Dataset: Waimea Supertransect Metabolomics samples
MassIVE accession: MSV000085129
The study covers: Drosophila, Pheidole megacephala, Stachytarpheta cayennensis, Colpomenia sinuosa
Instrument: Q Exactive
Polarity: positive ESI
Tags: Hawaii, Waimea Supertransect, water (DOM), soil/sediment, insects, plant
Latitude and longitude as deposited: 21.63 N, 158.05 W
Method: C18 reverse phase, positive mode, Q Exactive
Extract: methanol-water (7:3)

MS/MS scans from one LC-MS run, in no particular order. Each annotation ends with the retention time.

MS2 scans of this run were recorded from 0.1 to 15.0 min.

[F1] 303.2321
81.070 (47, C6H9+), 95.086 (81, C7H11+), 119.086 (61, C9H11+), 135.081 (92, C9H11O+), 137.133 (45, C10H17+), 147.081 (671, C10H11O+), 171.117 (70, C13H15+), 211.148 (39), 267.211 (114, C20H27+ (2 H2O lost)), 285.221 (999, C20H29O+ (H2O lost))
Assignment: Ion formula C20H31O2+; adduct and structure open. It comes off at 6.8 min.

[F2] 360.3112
76.993 (20), 92.071 (694, C3H10NO2+), 102.056 (80, C4H8NO2+), 105.034 (112, C7H5O+), 128.071 (66, C6H10NO2+), 163.075 (176), 307.970 (33), 324.290 (180, C20H38NO2+ (2 H2O lost)), 342.300 (999, C20H40NO3+ (H2O lost)), 360.311 (178, C20H42NO4+ precursor)
Assignment: Ion C20H42NO4+, likely [M+H]+ of C20H41NO4; structure open. It comes off at 6.5 min.

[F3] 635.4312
95.086 (100, C7H11+), 107.086 (115, C8H11+), 123.117 (352, C9H15+), 147.080 (362, C10H11O+), 149.133 (210, C11H17+), 285.221 (999, C20H29O+), 433.274 (239, C29H37O3+), 581.398 (107), 599.410 (564, C40H55O4+ (2 H2O lost)), 617.420 (130, C40H57O5+ (H2O lost))
Assignment: Best ion formula, uncertain: C40H59O6+. It comes off at 7.4 min.

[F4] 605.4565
81.070 (48, C6H9+), 95.086 (64, C7H11+), 121.101 (61, C9H13+), 189.128 (68, C13H17O+), 293.226 (112, C22H29+), 311.237 (328, C22H31O+), 551.425 (102, C40H55O+ (3 H2O lost)), 569.436 (999, C40H57O2+ (2 H2O lost)), 587.446 (111, C40H59O3+ (H2O lost)), 605.457 (55, C40H61O4+ precursor)
Assignment: Ion formula C40H61O4+; adduct and structure open. It comes off at 10.9 min.

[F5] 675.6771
81.071 (149, C6H9+), 83.086 (158, C6H11+), 95.086 (119, C7H11+), 97.102 (196, C7H13+), 109.102 (111, C8H13+), 121.101 (108, C9H13+), 149.133 (108, C11H17+), 303.305 (160, C22H39+), 321.315 (288, C22H41O+), 338.342 (999, C22H44NO+)
Assignment: Ion formula C44H87N2O2+; adduct and structure open. Likely class: Fatty Acyls. It comes off at 10.5 min.

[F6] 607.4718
81.071 (112, C6H9+), 95.086 (221, C7H11+), 121.101 (109, C9H13+), 159.117 (99, C12H15+), 163.148 (136, C12H19+), 295.242 (145, C22H31+), 415.300 (117), 553.441 (999, C40H57O+ (3 H2O lost)), 571.451 (667, C40H59O2+ (2 H2O lost)), 607.473 (497, C40H63O4+ precursor)
Assignment: Best ion formula, uncertain: C40H63O4+. It comes off at 11.2 min.

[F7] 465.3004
95.050 (680, C6H7O+), 95.086 (148, C7H11+), 123.081 (999, C8H11O+), 173.132 (34), 227.144 (37), 229.196 (40, C17H25+), 283.206 (63, C20H27O+), 325.216 (223), 351.232 (63, C24H31O2+), 447.292 (80, C30H39O3+ (H2O lost))
Assignment: Ion formula C30H41O4+; adduct and structure open. It comes off at 8.2 min.

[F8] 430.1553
81.034 (188, C5H5O+), 85.029 (572, C4H5O2+), 97.029 (299, C5H5O2+), 109.029 (336, C6H5O2+), 127.039 (999, C6H7O3+), 145.050 (347, C6H9O4+), 169.050 (156, C8H9O4+), 187.060 (734, C8H11O5+), 205.071 (921, C8H13O6+), 349.114 (102, C14H21O10+ (CH7NO3 lost))
Assignment: Ion C15H28NO13+, likely [M+NH4]+ of C15H24O13; structure open. Likely class: Organooxygen compounds. It comes off at 0.8 min.

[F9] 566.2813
87.045 (273, C4H7O2+), 101.060 (152, C5H9O2+), 155.070 (999, C8H11O3+), 173.081 (150, C8H13O4+), 187.097 (76, C9H15O4+), 205.107 (170, C9H17O5+), 241.108 (81, C12H17O5+), 259.118 (237, C12H19O6+), 291.145 (175, C13H23O7+), 345.155 (109, C16H25O8+)
Assignment: Ion C25H44NO13+, likely [M+NH4]+ of C25H40O13; structure open. Likely class: Carboxylic acids and derivatives. It comes off at 5.1 min.
Candidates for C25H40O13 [M+NH4]+, with the chance of each: COC(=O)CC(C)OC(=O)CC(C)OC(=O)CC(C)OC(=O)CC(C)OC(=O)CC(C)OC(=O)CC(C)O (in silico): 0.16; something else: 0.84

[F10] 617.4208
81.070 (106, C6H9+), 95.086 (146, C7H11+), 109.102 (101, C8H13+), 123.117 (129, C9H15+), 147.081 (103, C10H11O+), 175.149 (99, C13H19+), 285.222 (345, C20H29O+), 563.387 (117), 581.400 (682, C40H53O3+ (2 H2O lost)), 599.410 (999, C40H55O4+ (H2O lost))
Assignment: Ion formula C40H57O5+; adduct and structure open. It comes off at 9.4 min.

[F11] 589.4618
95.086 (158, C7H11+), 107.086 (110, C8H11+), 135.081 (171, C9H11O+), 161.133 (115, C12H17+), 189.128 (113, C13H17O+), 293.227 (292, C22H29+), 311.237 (931, C22H31O+), 553.440 (388, C40H57O+ (2 H2O lost)), 571.451 (999, C40H59O2+ (H2O lost)), 589.464 (192, C40H61O3+ precursor)
Assignment: Best ion formula, uncertain: C40H61O3+. It comes off at 10.9 min.

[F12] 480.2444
87.045 (448, C4H7O2+), 101.061 (170, C5H9O2+), 119.071 (235, C5H11O3+), 155.070 (999, C8H11O3+), 173.081 (271, C8H13O4+), 187.097 (80, C9H15O4+), 205.109 (168, C9H17O5+), 259.117 (290), 291.144 (258, C13H23O7+), 308.071 (76)
Assignment: Ion C21H38NO11+, likely [M+NH4]+ of C21H34O11; structure open. Likely class: Carboxylic acids and derivatives. It comes off at 4.8 min.
Candidates for C21H34O11 [M+NH4]+, with the chance of each: COC(=O)CC(C)OC(=O)CC(C)OC(=O)CC(C)OC(=O)CC(C)OC(=O)CC(C)O (in silico): 0.18; something else: 0.82

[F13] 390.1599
85.029 (643, C4H5O2+), 97.029 (641, C5H5O2+), 115.039 (527, C5H7O3+), 125.024 (351, C6H5O3+), 127.039 (240, C6H7O3+), 143.034 (999, C6H7O4+), 145.050 (246, C6H9O4+), 157.050 (131, C7H9O4+), 160.060 (136, C6H10NO4+), 340.821 (105)
Assignment: Ion C13H28NO12+, likely [M+NH4]+ of C13H24O12; structure open. Likely class: Organooxygen compounds. It comes off at 0.6 min.
